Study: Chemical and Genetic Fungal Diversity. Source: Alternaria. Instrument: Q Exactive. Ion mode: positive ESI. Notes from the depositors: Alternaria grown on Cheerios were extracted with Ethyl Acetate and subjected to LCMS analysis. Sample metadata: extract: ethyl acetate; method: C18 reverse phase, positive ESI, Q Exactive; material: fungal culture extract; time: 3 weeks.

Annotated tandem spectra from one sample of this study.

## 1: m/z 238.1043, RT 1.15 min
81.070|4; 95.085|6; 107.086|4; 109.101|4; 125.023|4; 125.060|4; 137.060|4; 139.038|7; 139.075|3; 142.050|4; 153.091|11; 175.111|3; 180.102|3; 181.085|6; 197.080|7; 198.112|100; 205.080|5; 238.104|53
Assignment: Ion formula C10H17NNaO4+; adduct and structure open. This ion alone may not settle the call. (p = 0.95).
Assigned peaks: 81.070: C6H9+; 95.085: C7H11+; 109.101: C8H13+; 125.023: C6H5O3+; 139.038: C7H7O3+; 153.091: C9H13O2+; 181.085: C10H13O3+; 197.080: C10H13O4+; 198.112: C10H16NO3+; 238.104: C10H17NNaO4+ (precursor)

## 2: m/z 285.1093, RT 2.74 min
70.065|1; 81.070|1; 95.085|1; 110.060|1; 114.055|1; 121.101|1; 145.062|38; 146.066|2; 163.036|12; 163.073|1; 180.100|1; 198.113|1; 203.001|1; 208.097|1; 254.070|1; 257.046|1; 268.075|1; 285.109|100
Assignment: C15H18NaO4+; most likely C15H18O4 as [M+Na]+. No structure assigned. (p = 0.96).
Assigned peaks: 145.062: C8H10NaO+; 163.036: C7H8NaO3+; 285.109: C15H18NaO4+ (precursor)
Candidates for C15H18O4 [M+Na]+, with the chance of each: Helenalin, C=C1C(=O)OC2CC(C)C3C=CC(=O)C3(C)C(O)C12, p=0.08; CC(OC(=O)C1=CC2OC2CC1)C1=CC2OC2CC1, p=0.05; none of these, p=0.87

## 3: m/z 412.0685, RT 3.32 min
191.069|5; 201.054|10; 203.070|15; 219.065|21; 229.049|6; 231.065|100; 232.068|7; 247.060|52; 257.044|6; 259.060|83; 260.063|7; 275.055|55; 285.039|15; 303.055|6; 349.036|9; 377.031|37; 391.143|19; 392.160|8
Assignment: C17H18NO9S+; most likely C17H14O9S as [M+NH4]+. No structure assigned. (p = 0.92).
Assigned peaks: 191.069: C11H11O3+; 201.054: C12H9O3+; 203.070: C12H11O3+; 219.065: C12H11O4+; 229.049: C13H9O4+; 231.065: C13H11O4+; 247.060: C13H11O5+; 257.044: C14H9O5+; 259.060: C14H11O5+; 275.055: C14H11O6+; 285.039: C15H9O6+; 349.036: C16H13O7S+; 377.031: C17H13O8S+

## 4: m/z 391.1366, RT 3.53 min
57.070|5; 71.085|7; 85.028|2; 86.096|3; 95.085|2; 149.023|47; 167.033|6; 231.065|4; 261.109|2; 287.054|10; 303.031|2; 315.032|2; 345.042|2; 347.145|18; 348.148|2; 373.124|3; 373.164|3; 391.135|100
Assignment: C18H24NaO8+; most likely C18H24O8 as [M+Na]+. No structure assigned. (p = 0.94).
Assigned peaks: 57.070: C4H9+; 71.085: C5H11+; 85.028: C4H5O2+; 95.085: C7H11+; 149.023: C8H5O3+; 167.033: C8H7O4+; 231.065: C13H11O4+; 261.109: C13H18NaO4+; 347.145: C17H24NaO6+; 391.135: C18H24NaO8+ (precursor)

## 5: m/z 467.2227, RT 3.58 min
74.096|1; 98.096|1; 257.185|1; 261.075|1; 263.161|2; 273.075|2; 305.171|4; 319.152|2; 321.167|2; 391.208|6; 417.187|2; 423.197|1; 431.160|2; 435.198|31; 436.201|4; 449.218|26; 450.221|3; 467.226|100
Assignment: C22H36NaO9+; most likely C22H36O9 as [M+Na]+. No structure assigned. (p = 0.95).
Assigned peaks: 263.161: C14H24NaO3+; 305.171: C16H26NaO4+; 319.152: C16H24NaO5+; 321.167: C16H26NaO5+; 391.208: C20H32NaO6+; 435.198: C21H32NaO8+; 467.226: C22H36NaO9+ (precursor)

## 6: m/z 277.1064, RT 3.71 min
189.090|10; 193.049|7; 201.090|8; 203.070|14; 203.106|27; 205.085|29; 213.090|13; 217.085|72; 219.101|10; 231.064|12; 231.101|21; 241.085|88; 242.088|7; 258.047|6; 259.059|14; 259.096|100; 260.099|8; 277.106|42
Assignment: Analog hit: 8-hydroxy-3-(4-oxopentyl)-3,4-dihydroisochromen-1-one | CC(=O)CCCC1Cc2cccc(O)c2C(=O)O1 | [M+H-H2O]+ | delta +46.0055 | +CH2O2. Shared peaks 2, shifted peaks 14. Ion formula C15H17O5+. The formula is firmer than the structure.
Assigned peaks: 189.090: C12H13O2+; 193.049: C10H9O4+; 203.070: C12H11O3+; 203.106: C13H15O2+; 213.090: C14H13O2+; 217.085: C13H13O3+; 231.101: C14H15O3+; 241.085: C15H13O3+; 259.096: C15H15O4+; 277.106: C15H17O5+ (precursor)

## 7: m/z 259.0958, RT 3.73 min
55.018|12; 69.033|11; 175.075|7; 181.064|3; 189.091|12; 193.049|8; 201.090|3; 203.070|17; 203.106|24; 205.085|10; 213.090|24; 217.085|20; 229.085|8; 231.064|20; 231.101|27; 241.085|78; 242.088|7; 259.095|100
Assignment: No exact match. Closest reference: 8-hydroxy-3-(4-oxopentyl)-3,4-dihydroisochromen-1-one, CC(=O)CCCC1Cc2cccc(O)c2C(=O)O1 ([M+H-2H2O]+ 213.0910), shifted by +46.0055 (+CH2O2). (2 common, 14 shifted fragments) That gives C15H15O4+. The formula is firmer than the structure. Co-elutes with 6, which gives this ion as a fragment: possibly formed in the source.
Assigned peaks: 55.018: C3H3O+; 175.075: C11H11O2+; 189.091: C12H13O2+; 203.070: C12H11O3+; 203.106: C13H15O2+; 213.090: C14H13O2+; 217.085: C13H13O3+; 229.085: C14H13O3+; 231.101: C14H15O3+; 241.085: C15H13O3+; 259.095: C15H15O4+ (precursor)

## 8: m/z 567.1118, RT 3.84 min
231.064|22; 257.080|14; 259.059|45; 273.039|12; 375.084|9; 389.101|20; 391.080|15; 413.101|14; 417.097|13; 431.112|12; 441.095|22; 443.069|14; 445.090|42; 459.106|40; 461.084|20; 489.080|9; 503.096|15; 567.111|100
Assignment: Best ion formula, uncertain: C28H23O13+. (p = 0.67).
Assigned peaks: 231.064: C13H11O4+; 257.080: C15H13O4+; 259.059: C14H11O5+; 273.039: C14H9O6+; 375.084: C22H15O6+; 389.101: C23H17O6+; 391.080: C22H15O7+; 413.101: C25H17O6+; 417.097: C24H17O7+; 431.112: C25H19O7+; 441.095: C26H17O7+; 445.090: C25H17O8+; 459.106: C26H19O8+; 489.080: C26H17O10+; 503.096: C27H19O10+; 567.111: C28H23O13+ (precursor)

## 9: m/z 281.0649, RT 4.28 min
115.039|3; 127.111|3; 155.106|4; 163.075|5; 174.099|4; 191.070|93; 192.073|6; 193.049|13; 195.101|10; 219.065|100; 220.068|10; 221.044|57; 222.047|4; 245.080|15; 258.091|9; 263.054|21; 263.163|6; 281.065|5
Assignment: C13H13O7+; most likely C13H12O7 as [M+H]+. No structure assigned. (p = 0.94).
Assigned peaks: 163.075: C10H11O2+; 191.070: C11H11O3+; 193.049: C10H9O4+; 219.065: C12H11O4+; 221.044: C11H9O5+; 263.054: C13H11O6+; 281.065: C13H13O7+ (precursor)

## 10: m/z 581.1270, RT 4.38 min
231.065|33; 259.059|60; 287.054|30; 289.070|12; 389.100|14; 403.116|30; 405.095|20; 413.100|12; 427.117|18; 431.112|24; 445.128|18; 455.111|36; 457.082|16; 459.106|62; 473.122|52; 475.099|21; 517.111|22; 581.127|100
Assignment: C29H25O13+; most likely C29H24O13 as [M+H]+. No structure assigned. (p = 0.91).
Assigned peaks: 231.065: C13H11O4+; 259.059: C14H11O5+; 287.054: C15H11O6+; 289.070: C15H13O6+; 389.100: C23H17O6+; 403.116: C24H19O6+; 405.095: C23H17O7+; 413.100: C25H17O6+; 427.117: C26H19O6+; 431.112: C25H19O7+; 445.128: C26H21O7+; 455.111: C27H19O7+; 459.106: C26H19O8+; 473.122: C27H21O8+; 517.111: C28H21O10+; 581.127: C29H25O13+ (precursor)

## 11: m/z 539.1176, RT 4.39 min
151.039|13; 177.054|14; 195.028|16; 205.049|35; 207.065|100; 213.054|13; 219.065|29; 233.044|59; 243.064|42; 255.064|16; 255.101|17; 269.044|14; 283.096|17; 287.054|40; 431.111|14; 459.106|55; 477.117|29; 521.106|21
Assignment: Formula only (level 4): ion C27H23O12+; adduct uncertain.
Assigned peaks: 151.039: C8H7O3+; 177.054: C10H9O3+; 195.028: C9H7O5+; 205.049: C11H9O4+; 207.065: C11H11O4+; 213.054: C13H9O3+; 219.065: C12H11O4+; 233.044: C12H9O5+; 243.064: C14H11O4+; 255.064: C15H11O4+; 255.101: C16H15O3+; 269.044: C15H9O5+; 283.096: C17H15O4+; 287.054: C15H11O6+; 431.111: C25H19O7+; 459.106: C26H19O8+; 477.117: C26H21O9+; 521.106: C27H21O11+

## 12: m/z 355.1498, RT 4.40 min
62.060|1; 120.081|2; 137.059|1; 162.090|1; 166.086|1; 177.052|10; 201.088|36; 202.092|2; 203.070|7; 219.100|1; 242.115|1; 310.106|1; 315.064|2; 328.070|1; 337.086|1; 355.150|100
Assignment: C19H24NaO5+; most likely C19H24O5 as [M+Na]+. No structure assigned. (p = 0.91).
Assigned peaks: 177.052: C8H10NaO3+; 201.088: C11H14NaO2+; 203.070: C12H11O3+; 355.150: C19H24NaO5+ (precursor)
